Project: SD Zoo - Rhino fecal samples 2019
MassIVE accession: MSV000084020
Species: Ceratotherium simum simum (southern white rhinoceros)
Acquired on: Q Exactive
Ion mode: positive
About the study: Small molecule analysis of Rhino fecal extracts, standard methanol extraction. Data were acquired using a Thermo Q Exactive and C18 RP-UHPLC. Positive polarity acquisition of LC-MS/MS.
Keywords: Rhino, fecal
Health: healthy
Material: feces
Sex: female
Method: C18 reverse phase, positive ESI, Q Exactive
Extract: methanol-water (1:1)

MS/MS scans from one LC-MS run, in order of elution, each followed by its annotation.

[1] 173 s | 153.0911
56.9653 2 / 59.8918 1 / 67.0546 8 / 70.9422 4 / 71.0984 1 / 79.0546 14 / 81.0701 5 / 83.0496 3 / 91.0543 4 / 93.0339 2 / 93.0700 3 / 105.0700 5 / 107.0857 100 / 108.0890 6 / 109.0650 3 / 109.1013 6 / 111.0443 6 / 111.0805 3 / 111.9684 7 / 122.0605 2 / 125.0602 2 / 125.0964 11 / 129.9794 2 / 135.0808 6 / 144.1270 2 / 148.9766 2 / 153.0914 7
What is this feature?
Ion formula C9H13O2+; adduct and structure open.
Fragment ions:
  m/z 153.0914 precursor
  m/z 135.0808 C9H11O+ loss of H2O
  m/z 125.0964 C8H13O+ loss of CO
  m/z 111.0443 C6H7O2+ loss of C3H6
  m/z 109.1013 C8H13+ loss of CO2
  m/z 107.0857 C8H11+ loss of CH2O2
  m/z 105.0700 C8H9+ loss of CH4O2
  m/z 91.0543 C7H7+ loss of C2H6O2
  m/z 81.0701 C6H9+ loss of C3H4O2
  m/z 79.0546 C6H7+ loss of C3H6O2
  m/z 67.0546 C5H7+ loss of C4H6O2

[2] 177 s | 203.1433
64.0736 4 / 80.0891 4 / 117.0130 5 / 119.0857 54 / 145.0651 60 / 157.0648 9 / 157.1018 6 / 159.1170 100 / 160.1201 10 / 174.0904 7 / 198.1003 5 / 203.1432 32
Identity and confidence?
Ion formula C14H19O+; adduct and structure open.
Fragment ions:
  m/z 203.1432 precursor
  m/z 159.1170 C12H15+ loss of C2H4O
  m/z 157.1018 C12H13+ loss of C2H6O
  m/z 145.0651 C10H9O+ loss of C4H10
  m/z 119.0857 C9H11+ loss of C5H8O

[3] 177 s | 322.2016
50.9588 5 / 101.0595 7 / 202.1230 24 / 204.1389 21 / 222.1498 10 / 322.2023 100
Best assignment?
Ion formula C18H28NO4+; adduct and structure open.
Fragment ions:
  m/z 322.2023 precursor
  m/z 222.1498 C13H20NO2+
  m/z 204.1389 C13H18NO+
  m/z 202.1230 C13H16NO+
  m/z 101.0595 C5H9O2+

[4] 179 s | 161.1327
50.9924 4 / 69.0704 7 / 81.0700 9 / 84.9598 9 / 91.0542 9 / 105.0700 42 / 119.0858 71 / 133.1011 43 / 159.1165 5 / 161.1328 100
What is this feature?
Ion formula C12H17+; adduct and structure open.
Fragment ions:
  m/z 161.1328 precursor
  m/z 133.1011 C10H13+ loss of C2H4
  m/z 119.0858 C9H11+ loss of C3H6
  m/z 105.0700 C8H9+ loss of C4H8
  m/z 91.0542 C7H7+ loss of C5H10
  m/z 81.0700 C6H9+ loss of C6H8
  m/z 69.0704 C5H9+ loss of C7H8

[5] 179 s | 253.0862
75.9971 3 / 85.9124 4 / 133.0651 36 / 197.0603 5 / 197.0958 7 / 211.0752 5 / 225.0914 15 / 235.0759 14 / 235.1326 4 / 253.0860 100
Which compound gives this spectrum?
Ion formula C16H13O3+; adduct and structure open.
Fragment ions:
  m/z 253.0860 precursor
  m/z 235.0759 C16H11O2+ loss of H2O
  m/z 225.0914 C15H13O2+ loss of CO
  m/z 211.0752 C14H11O2+ loss of C2H2O
  m/z 197.0958 C14H13O+ loss of C2O2
  m/z 197.0603 C13H9O2+ loss of C3H4O
  m/z 133.0651 C9H9O+

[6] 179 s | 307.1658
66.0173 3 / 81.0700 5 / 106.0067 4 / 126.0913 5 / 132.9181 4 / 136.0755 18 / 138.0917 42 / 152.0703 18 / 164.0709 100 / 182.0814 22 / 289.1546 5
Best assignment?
Ion formula C16H23N2O4+; adduct and structure open.
Fragment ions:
  m/z 289.1546 C16H21N2O3+ loss of H2O
  m/z 182.0814 C9H12NO3+
  m/z 164.0709 C9H10NO2+
  m/z 152.0703 C8H10NO2+
  m/z 138.0917 C8H12NO+
  m/z 136.0755 C8H10NO+
  m/z 126.0913 C7H12NO+
  m/z 81.0700 C6H9+

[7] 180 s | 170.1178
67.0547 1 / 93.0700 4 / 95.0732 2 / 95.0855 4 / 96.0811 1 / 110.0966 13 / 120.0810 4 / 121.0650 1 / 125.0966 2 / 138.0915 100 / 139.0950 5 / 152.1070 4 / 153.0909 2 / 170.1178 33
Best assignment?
C9H16NO2+; most likely C9H15NO2 as [M+H]+. No structure assigned.
Fragment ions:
  m/z 170.1178 precursor
  m/z 138.0915 C8H12NO+ loss of CH4O
  m/z 120.0810 C8H10N+ loss of CH6O2
  m/z 110.0966 C7H12N+ loss of C2H4O2
  m/z 93.0700 C7H9+ loss of C2H7NO2

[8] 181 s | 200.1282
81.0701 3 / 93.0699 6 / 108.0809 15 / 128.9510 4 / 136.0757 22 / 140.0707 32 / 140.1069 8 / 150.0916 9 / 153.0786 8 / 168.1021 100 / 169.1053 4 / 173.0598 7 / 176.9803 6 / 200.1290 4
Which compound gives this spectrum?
Ion formula C10H18NO3+; adduct and structure open.
Fragment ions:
  m/z 200.1290 precursor
  m/z 168.1021 C9H14NO2+ loss of CH4O
  m/z 150.0916 C9H12NO+ loss of CH6O2
  m/z 140.1069 C8H14NO+ loss of C2H4O2
  m/z 140.0707 C7H10NO2+ loss of C3H8O
  m/z 136.0757 C8H10NO+ loss of C2H8O2
  m/z 108.0809 C7H10N+ loss of C3H8O3
  m/z 93.0699 C7H9+

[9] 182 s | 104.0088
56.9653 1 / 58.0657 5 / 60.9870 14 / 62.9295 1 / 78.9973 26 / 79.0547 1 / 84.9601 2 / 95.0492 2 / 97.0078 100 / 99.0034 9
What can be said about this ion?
No annotation.

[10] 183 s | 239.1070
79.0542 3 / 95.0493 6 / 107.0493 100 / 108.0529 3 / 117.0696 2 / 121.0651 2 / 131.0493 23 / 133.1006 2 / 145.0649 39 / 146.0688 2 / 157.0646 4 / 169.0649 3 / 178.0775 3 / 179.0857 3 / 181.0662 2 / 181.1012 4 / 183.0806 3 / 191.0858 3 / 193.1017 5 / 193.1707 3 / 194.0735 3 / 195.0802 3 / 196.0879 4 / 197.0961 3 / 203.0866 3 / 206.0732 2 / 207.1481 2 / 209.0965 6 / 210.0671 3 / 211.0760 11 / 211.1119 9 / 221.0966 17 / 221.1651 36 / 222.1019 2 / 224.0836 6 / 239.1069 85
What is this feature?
Ion formula C16H15O2+; adduct and structure open.
Fragment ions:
  m/z 239.1069 precursor
  m/z 221.0966 C16H13O+ loss of H2O
  m/z 211.1119 C15H15O+ loss of CO
  m/z 211.0760 C14H11O2+ loss of C2H4
  m/z 209.0965 C15H13O+ loss of CH2O
  m/z 193.1017 C15H13+ loss of CH2O2
  m/z 145.0649 C10H9O+ loss of C6H6O
  m/z 131.0493 C9H7O+
  m/z 107.0493 C7H7O+
  m/z 95.0493 C6H7O+

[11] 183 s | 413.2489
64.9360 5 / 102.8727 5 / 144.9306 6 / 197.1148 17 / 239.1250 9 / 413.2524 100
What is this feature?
Unknown.

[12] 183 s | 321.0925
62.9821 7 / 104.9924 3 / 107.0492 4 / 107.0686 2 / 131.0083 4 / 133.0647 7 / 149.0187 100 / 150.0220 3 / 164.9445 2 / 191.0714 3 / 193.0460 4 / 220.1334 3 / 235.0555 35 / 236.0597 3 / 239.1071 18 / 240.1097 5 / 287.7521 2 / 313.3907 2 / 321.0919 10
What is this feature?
Unknown.

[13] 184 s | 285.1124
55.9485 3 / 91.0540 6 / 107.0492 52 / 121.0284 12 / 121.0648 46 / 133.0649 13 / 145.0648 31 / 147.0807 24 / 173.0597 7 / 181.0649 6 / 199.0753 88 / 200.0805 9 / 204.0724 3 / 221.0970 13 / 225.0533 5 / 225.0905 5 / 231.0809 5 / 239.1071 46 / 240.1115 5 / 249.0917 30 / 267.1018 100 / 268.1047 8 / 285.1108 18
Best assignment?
C17H17O4+; most likely C17H16O4 as [M+H]+. No structure assigned.
Fragment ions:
  m/z 285.1108 precursor
  m/z 267.1018 C17H15O3+ loss of H2O
  m/z 249.0917 C17H13O2+ loss of 2 H2O
  m/z 239.1071 C16H15O2+ loss of CH2O2
  m/z 231.0809 C17H11O+ loss of 3 H2O
  m/z 225.0905 C15H13O2+ loss of C2H4O2
  m/z 221.0970 C16H13O+ loss of CH2O2 + H2O
  m/z 199.0753 C13H11O2+ loss of C4H6O2
  m/z 181.0649 C13H9O+
  m/z 173.0597 C11H9O2+
  m/z 147.0807 C10H11O+
  m/z 145.0648 C10H9O+
  m/z 133.0649 C9H9O+
  m/z 121.0648 C8H9O+
  m/z 121.0284 C7H5O2+
  m/z 107.0492 C7H7O+
  m/z 91.0540 C7H7+

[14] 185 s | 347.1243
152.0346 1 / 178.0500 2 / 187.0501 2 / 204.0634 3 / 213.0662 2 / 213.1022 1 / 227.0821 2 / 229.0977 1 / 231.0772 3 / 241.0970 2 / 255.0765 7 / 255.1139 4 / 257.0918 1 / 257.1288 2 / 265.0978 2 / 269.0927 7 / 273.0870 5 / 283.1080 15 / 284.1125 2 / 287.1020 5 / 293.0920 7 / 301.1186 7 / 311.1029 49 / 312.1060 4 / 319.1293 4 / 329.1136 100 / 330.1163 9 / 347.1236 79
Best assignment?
C17H19N2O6+; most likely C17H18N2O6 as [M+H]+. No structure assigned.
Possible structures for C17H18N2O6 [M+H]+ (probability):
  O=Cc1cc(CCC(=O)O)c(Cc2[nH]c(C=O)cc2CCC(=O)O)[nH]1 0.21
  none of these 0.79
Fragment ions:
  m/z 347.1236 precursor
  m/z 329.1136 C17H17N2O5+ loss of H2O
  m/z 311.1029 C17H15N2O4+ loss of 2 H2O
  m/z 301.1186 C16H17N2O4+ loss of CH2O2
  m/z 293.0920 C17H13N2O3+ loss of 3 H2O
  m/z 283.1080 C16H15N2O3+ loss of CH2O2 + H2O
  m/z 273.0870 C14H13N2O4+ loss of C3H6O2
  m/z 269.0927 C15H13N2O3+ loss of C2H6O3
  m/z 255.0765 C14H11N2O3+ loss of C3H8O3

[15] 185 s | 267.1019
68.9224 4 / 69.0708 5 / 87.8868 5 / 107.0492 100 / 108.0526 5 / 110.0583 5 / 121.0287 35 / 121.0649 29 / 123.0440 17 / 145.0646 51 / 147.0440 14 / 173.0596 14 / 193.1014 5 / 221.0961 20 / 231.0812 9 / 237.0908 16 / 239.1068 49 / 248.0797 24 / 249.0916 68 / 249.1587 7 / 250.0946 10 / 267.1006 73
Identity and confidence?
Ion formula C17H15O3+; adduct and structure open.
Fragment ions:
  m/z 267.1006 precursor
  m/z 249.0916 C17H13O2+ loss of H2O
  m/z 239.1068 C16H15O2+ loss of CO
  m/z 237.0908 C16H13O2+ loss of CH2O
  m/z 231.0812 C17H11O+ loss of 2 H2O
  m/z 221.0961 C16H13O+ loss of CH2O2
  m/z 193.1014 C15H13+ loss of C2H2O3
  m/z 173.0596 C11H9O2+ loss of C6H6O
  m/z 147.0440 C9H7O2+
  m/z 145.0646 C10H9O+
  m/z 123.0440 C7H7O2+
  m/z 121.0649 C8H9O+
  m/z 121.0287 C7H5O2+
  m/z 107.0492 C7H7O+
  m/z 69.0708 C5H9+

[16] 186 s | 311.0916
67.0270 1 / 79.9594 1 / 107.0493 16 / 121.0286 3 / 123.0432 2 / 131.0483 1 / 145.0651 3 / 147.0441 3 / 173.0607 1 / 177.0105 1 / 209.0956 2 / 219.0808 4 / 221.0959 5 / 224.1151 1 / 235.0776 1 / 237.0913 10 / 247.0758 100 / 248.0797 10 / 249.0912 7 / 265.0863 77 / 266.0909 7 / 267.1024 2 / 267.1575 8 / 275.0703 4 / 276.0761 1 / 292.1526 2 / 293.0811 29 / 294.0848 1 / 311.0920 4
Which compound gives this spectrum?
Ion formula C18H15O5+; adduct and structure open.
Fragment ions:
  m/z 311.0920 precursor
  m/z 293.0811 C18H13O4+ loss of H2O
  m/z 265.0863 C17H13O3+ loss of CH2O2
  m/z 249.0912 C17H13O2+ loss of CH2O3
  m/z 247.0758 C17H11O2+ loss of CH2O2 + H2O
  m/z 237.0913 C16H13O2+ loss of C2H2O3
  m/z 221.0959 C16H13O+ loss of C2H2O4
  m/z 219.0808 C16H11O+ loss of C2H4O4
  m/z 107.0493 C7H7O+

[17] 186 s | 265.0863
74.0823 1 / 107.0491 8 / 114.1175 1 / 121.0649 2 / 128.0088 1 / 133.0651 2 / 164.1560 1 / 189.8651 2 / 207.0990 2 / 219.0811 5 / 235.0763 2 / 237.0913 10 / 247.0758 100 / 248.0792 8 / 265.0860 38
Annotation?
Ion formula C17H13O3+; adduct and structure open.
Fragment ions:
  m/z 265.0860 precursor
  m/z 247.0758 C17H11O2+ loss of H2O
  m/z 237.0913 C16H13O2+ loss of CO
  m/z 219.0811 C16H11O+ loss of CH2O2
  m/z 107.0491 C7H7O+

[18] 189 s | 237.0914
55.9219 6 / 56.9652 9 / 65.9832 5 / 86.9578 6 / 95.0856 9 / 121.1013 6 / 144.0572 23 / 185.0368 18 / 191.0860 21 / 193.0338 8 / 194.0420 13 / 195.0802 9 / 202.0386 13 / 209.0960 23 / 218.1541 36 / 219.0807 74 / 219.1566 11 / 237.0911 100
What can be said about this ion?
C16H13O2+; most likely C16H12O2 as [M+H]+. No structure assigned.
Possible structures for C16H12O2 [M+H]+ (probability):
  4-(4-hydroxyphenyl)naphthalen-1-ol, Oc1ccc(-c2ccc(O)c3ccccc23)cc1 0.12
  6-(4-hydroxyphenyl)naphthalen-2-ol, Oc1ccc(-c2ccc3cc(O)ccc3c2)cc1 0.04
  none of these 0.84
Fragment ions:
  m/z 237.0911 precursor
  m/z 219.0807 C16H11O+ loss of H2O
  m/z 209.0960 C15H13O+ loss of CO
  m/z 195.0802 C14H11O+ loss of C2H2O
  m/z 191.0860 C15H11+ loss of CH2O2
  m/z 144.0572 C10H8O+•
